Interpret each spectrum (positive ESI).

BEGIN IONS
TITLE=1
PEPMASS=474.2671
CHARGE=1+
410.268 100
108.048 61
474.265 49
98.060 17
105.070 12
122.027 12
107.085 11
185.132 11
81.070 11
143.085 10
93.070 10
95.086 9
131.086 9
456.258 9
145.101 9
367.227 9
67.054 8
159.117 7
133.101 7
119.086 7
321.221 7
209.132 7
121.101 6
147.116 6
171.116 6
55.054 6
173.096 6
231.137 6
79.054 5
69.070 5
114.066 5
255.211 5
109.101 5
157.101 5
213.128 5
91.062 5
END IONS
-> Formula only (level 4): ion C27H40NO4S+; adduct uncertain. Eluted at 5.3 min.
Assigned peaks: m/z 55.054 C4H7+; m/z 67.054 C5H7+; m/z 69.070 C5H9+; m/z 79.054 C6H7+; m/z 81.070 C6H9+; m/z 93.070 C7H9+; m/z 95.086 C7H11+; m/z 98.060 C5H8NO+; m/z 105.070 C8H9+; m/z 107.085 C8H11+; m/z 108.048 C3H10NOS+; m/z 109.101 C8H13+; m/z 119.086 C9H11+; m/z 122.027 C3H8NO2S+; m/z 131.086 C10H11+; m/z 133.101 C10H13+; m/z 143.085 C11H11+; m/z 145.101 C11H13+; m/z 147.116 C11H15+; m/z 157.101 C12H13+; m/z 159.117 C12H15+; m/z 171.116 C13H15+; m/z 173.096 C12H13O+; m/z 185.132 C14H17+; m/z 209.132 C16H17+; m/z 231.137 C15H19O2+; m/z 255.211 C19H27+; m/z 321.221 C23H29O+; m/z 367.227 C24H31O3+; m/z 410.268 C26H36NO3+ (CH4OS lost); m/z 456.258 C27H38NO3S+ (H2O lost); m/z 474.265 C27H40NO4S+ (precursor)

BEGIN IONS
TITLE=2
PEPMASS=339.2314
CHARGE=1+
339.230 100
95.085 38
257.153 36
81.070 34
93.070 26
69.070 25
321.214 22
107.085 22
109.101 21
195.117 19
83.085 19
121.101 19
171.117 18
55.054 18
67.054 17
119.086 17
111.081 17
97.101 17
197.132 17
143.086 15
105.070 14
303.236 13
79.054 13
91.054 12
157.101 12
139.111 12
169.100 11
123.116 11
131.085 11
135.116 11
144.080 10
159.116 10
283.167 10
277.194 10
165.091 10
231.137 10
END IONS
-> Composition C23H31O2+; not identified further. Eluted at 5.4 min.
Assigned peaks: m/z 55.054 C4H7+; m/z 67.054 C5H7+; m/z 69.070 C5H9+; m/z 79.054 C6H7+; m/z 81.070 C6H9+; m/z 83.085 C6H11+; m/z 91.054 C7H7+; m/z 93.070 C7H9+; m/z 95.085 C7H11+; m/z 97.101 C7H13+; m/z 105.070 C8H9+; m/z 107.085 C8H11+; m/z 109.101 C8H13+; m/z 111.081 C7H11O+; m/z 119.086 C9H11+; m/z 123.116 C9H15+; m/z 131.085 C10H11+; m/z 135.116 C10H15+; m/z 139.111 C9H15O+; m/z 143.086 C11H11+; m/z 157.101 C12H13+; m/z 159.116 C12H15+; m/z 165.091 C10H13O2+; m/z 169.100 C13H13+; m/z 171.117 C13H15+; m/z 195.117 C15H15+; m/z 197.132 C15H17+; m/z 257.153 C17H21O2+ (C6H10 lost); m/z 277.194 C21H25+ (C2H6O2 lost); m/z 339.230 C23H31O2+ (precursor)
Candidates for C23H34O4 [M+H-2H2O]+, with the chance of each: Calcitroate, C=C1C(=CC=C2CCCC3(C)C2CCC3C(C)CC(=O)O)CC(O)CC1O, p=0.11; CC(CC(=O)O)C1CCC2C3C(=O)CC4CC(=O)CCC4(C)C3CCC12C, p=0.07; CC12CCCCC1CC(=O)C1C2CC(=O)C2(C)C(CCCC(=O)O)CCC12, p=0.05; Digitoxigenin, CC12CCC(O)CC1CCC1C2CCC2(C)C(C3=CC(=O)OC3)CCC12O, p=0.05; none of these, p=0.72

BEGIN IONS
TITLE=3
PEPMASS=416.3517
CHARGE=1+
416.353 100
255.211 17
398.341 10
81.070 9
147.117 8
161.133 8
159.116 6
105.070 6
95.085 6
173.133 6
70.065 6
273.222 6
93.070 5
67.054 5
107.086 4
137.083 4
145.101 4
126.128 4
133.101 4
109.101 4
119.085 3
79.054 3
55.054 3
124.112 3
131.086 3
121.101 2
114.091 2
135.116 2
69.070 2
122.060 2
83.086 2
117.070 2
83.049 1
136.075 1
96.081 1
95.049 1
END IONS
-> Level 3: C27H45NO2 | [M+H]+ | Tomatidine or isomer | CC1CCC2(NC1)OC1CC3C4CCC5CC(O)CCC5(C)C4CCC3(C)C1C2C. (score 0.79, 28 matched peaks). Eluted at 6.1 min.
Assigned peaks: m/z 67.054 C5H7+; m/z 69.070 C5H9+; m/z 70.065 C4H8N+; m/z 79.054 C6H7+; m/z 81.070 C6H9+; m/z 93.070 C7H9+; m/z 95.085 C7H11+; m/z 96.081 C6H10N+; m/z 105.070 C8H9+; m/z 107.086 C8H11+; m/z 109.101 C8H13+; m/z 114.091 C6H12NO+; m/z 117.070 C9H9+; m/z 119.085 C9H11+; m/z 124.112 C8H14N+; m/z 126.128 C8H16N+; m/z 131.086 C10H11+; m/z 133.101 C10H13+; m/z 135.116 C10H15+; m/z 145.101 C11H13+; m/z 147.117 C11H15+; m/z 159.116 C12H15+; m/z 161.133 C12H17+; m/z 173.133 C13H17+; m/z 255.211 C19H27+; m/z 273.222 C19H29O+; m/z 398.341 C27H44NO+ (H2O lost); m/z 416.353 C27H46NO2+ (precursor)

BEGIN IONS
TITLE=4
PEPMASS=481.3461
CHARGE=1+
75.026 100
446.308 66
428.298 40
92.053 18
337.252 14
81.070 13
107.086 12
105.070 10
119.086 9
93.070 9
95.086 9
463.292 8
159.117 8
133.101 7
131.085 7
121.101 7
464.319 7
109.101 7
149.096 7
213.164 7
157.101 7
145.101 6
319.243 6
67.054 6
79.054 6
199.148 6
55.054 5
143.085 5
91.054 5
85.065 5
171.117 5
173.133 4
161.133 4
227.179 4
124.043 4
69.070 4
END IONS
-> Ion formula probably C27H49N2O3S+. Eluted at 6.9 min.
Assigned peaks: m/z 55.054 C4H7+; m/z 67.054 C5H7+; m/z 69.070 C5H9+; m/z 75.026 C3H7S+; m/z 79.054 C6H7+; m/z 81.070 C6H9+; m/z 85.065 C5H9O+; m/z 91.054 C7H7+; m/z 92.053 C3H10NS+; m/z 93.070 C7H9+; m/z 95.086 C7H11+; m/z 105.070 C8H9+; m/z 107.086 C8H11+; m/z 109.101 C8H13+; m/z 119.086 C9H11+; m/z 124.043 C3H10NO2S+; m/z 131.085 C10H11+; m/z 133.101 C10H13+; m/z 143.085 C11H11+; m/z 145.101 C11H13+; m/z 149.096 C10H13O+; m/z 157.101 C12H13+; m/z 159.117 C12H15+; m/z 161.133 C12H17+; m/z 171.117 C13H15+; m/z 173.133 C13H17+; m/z 199.148 C15H19+; m/z 213.164 C16H21+; m/z 227.179 C17H23+; m/z 319.243 C24H31+; m/z 428.298 C27H42NOS+ (2 H2O + NH3 lost); m/z 446.308 C27H44NO2S+ (H2O + NH3 lost); m/z 464.319 C27H46NO3S+ (NH3 lost)

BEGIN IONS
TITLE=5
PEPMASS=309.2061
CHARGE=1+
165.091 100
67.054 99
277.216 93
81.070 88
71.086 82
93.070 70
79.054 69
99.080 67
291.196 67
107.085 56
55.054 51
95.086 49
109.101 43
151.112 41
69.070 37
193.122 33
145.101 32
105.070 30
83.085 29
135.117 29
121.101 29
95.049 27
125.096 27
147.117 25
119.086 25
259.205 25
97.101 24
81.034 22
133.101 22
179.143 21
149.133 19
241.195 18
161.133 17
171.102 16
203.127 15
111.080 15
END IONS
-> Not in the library, but it fragments like FA 18:3;O offset by +13.9793 = +O -H2. Likely C18H28O4, observed as [M+H]+. Most simply CH2 oxidized to a carbonyl, position undetermined. The scaffold is a hypothesis. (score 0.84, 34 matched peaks). Eluted at 7.2 min.
Assigned peaks: m/z 55.054 C4H7+; m/z 67.054 C5H7+; m/z 69.070 C5H9+; m/z 71.086 C5H11+; m/z 79.054 C6H7+; m/z 81.034 C5H5O+; m/z 81.070 C6H9+; m/z 83.085 C6H11+; m/z 93.070 C7H9+; m/z 95.049 C6H7O+; m/z 95.086 C7H11+; m/z 97.101 C7H13+; m/z 99.080 C6H11O+; m/z 105.070 C8H9+; m/z 107.085 C8H11+; m/z 109.101 C8H13+; m/z 111.080 C7H11O+; m/z 119.086 C9H11+; m/z 125.096 C8H13O+; m/z 133.101 C10H13+; m/z 135.117 C10H15+; m/z 145.101 C11H13+; m/z 147.117 C11H15+; m/z 149.133 C11H17+; m/z 151.112 C10H15O+; m/z 161.133 C12H17+; m/z 165.091 C10H13O2+; m/z 179.143 C12H19O+; m/z 193.122 C12H17O2+; m/z 291.196 C18H27O3+ (H2O lost)

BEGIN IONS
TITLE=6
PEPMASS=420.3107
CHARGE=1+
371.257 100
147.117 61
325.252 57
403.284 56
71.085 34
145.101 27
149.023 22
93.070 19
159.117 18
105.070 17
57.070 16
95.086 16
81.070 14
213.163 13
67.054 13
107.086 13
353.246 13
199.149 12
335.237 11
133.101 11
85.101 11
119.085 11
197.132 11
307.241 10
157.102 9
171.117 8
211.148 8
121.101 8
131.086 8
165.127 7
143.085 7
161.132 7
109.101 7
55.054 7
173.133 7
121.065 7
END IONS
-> Composition C25H42NO4+; not identified further. Likely class: Steroids and steroid derivatives. Eluted at 7.4 min.
Assigned peaks: m/z 55.054 C4H7+; m/z 57.070 C4H9+; m/z 67.054 C5H7+; m/z 71.085 C5H11+; m/z 81.070 C6H9+; m/z 85.101 C6H13+; m/z 93.070 C7H9+; m/z 95.086 C7H11+; m/z 105.070 C8H9+; m/z 107.086 C8H11+; m/z 109.101 C8H13+; m/z 119.085 C9H11+; m/z 121.065 C8H9O+; m/z 131.086 C10H11+; m/z 133.101 C10H13+; m/z 143.085 C11H11+; m/z 145.101 C11H13+; m/z 147.117 C11H15+; m/z 149.023 C8H5O3+; m/z 157.102 C12H13+; m/z 159.117 C12H15+; m/z 161.132 C12H17+; m/z 165.127 C11H17O+; m/z 171.117 C13H15+; m/z 173.133 C13H17+; m/z 197.132 C15H17+; m/z 199.149 C15H19+; m/z 211.148 C16H19+; m/z 213.163 C16H21+; m/z 307.241 C23H31+; m/z 325.252 C23H33O+ (C2H9NO3 lost); m/z 335.237 C24H31O+ (CH11NO3 lost); m/z 353.246 C24H33O2+ (CH9NO2 lost); m/z 371.257 C24H35O3+ (CH7NO lost); m/z 403.284 C25H39O4+ (NH3 lost)

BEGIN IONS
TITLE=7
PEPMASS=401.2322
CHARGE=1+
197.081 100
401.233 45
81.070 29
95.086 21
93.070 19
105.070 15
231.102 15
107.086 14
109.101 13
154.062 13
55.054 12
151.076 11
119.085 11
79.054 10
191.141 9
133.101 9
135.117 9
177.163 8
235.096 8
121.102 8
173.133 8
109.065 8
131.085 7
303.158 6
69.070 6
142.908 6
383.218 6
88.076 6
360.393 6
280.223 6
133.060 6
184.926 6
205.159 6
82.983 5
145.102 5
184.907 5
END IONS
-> Composition C24H33O5+; not identified further. Eluted at 7.5 min.
Assigned peaks: m/z 55.054 C4H7+; m/z 69.070 C5H9+; m/z 79.054 C6H7+; m/z 81.070 C6H9+; m/z 93.070 C7H9+; m/z 95.086 C7H11+; m/z 105.070 C8H9+; m/z 107.086 C8H11+; m/z 109.065 C7H9O+; m/z 109.101 C8H13+; m/z 119.085 C9H11+; m/z 131.085 C10H11+; m/z 133.101 C10H13+; m/z 135.117 C10H15+; m/z 145.102 C11H13+; m/z 151.076 C9H11O2+; m/z 154.062 C8H10O3+•; m/z 173.133 C13H17+; m/z 177.163 C13H21+; m/z 197.081 C10H13O4+; m/z 205.159 C14H21O+; m/z 231.102 C14H15O3+; m/z 235.096 C13H15O4+; m/z 303.158 C18H23O4+ (C6H10O lost); m/z 401.233 C24H33O5+ (precursor)

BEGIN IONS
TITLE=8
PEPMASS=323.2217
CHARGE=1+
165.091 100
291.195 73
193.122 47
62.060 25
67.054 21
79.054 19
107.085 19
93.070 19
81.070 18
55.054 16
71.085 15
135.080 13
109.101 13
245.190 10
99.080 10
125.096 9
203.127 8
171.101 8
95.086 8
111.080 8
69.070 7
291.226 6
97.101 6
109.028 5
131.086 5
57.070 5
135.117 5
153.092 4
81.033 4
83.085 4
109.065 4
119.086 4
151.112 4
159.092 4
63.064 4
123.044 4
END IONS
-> Composition C19H31O4+; not identified further. Eluted at 7.9 min.
Assigned peaks: m/z 55.054 C4H7+; m/z 57.070 C4H9+; m/z 67.054 C5H7+; m/z 69.070 C5H9+; m/z 71.085 C5H11+; m/z 79.054 C6H7+; m/z 81.033 C5H5O+; m/z 81.070 C6H9+; m/z 83.085 C6H11+; m/z 93.070 C7H9+; m/z 95.086 C7H11+; m/z 97.101 C7H13+; m/z 99.080 C6H11O+; m/z 107.085 C8H11+; m/z 109.028 C6H5O2+; m/z 109.065 C7H9O+; m/z 109.101 C8H13+; m/z 111.080 C7H11O+; m/z 119.086 C9H11+; m/z 125.096 C8H13O+; m/z 131.086 C10H11+; m/z 135.080 C9H11O+; m/z 135.117 C10H15+; m/z 153.092 C9H13O2+; m/z 165.091 C10H13O2+; m/z 171.101 C9H15O3+; m/z 193.122 C12H17O2+; m/z 203.127 C10H19O4+; m/z 245.190 C17H25O+ (C2H6O3 lost); m/z 291.195 C18H27O3+ (CH4O lost)

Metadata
Species: Mus musculus
Mass spectrometer: Q Exactive
Preparation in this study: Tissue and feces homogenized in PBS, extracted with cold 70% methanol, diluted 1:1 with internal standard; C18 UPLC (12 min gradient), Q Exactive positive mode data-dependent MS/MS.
Extract: 70% methanol
Material: feces
Genotype: Baat knockout
Study: BAAT knockout mouse metabolome
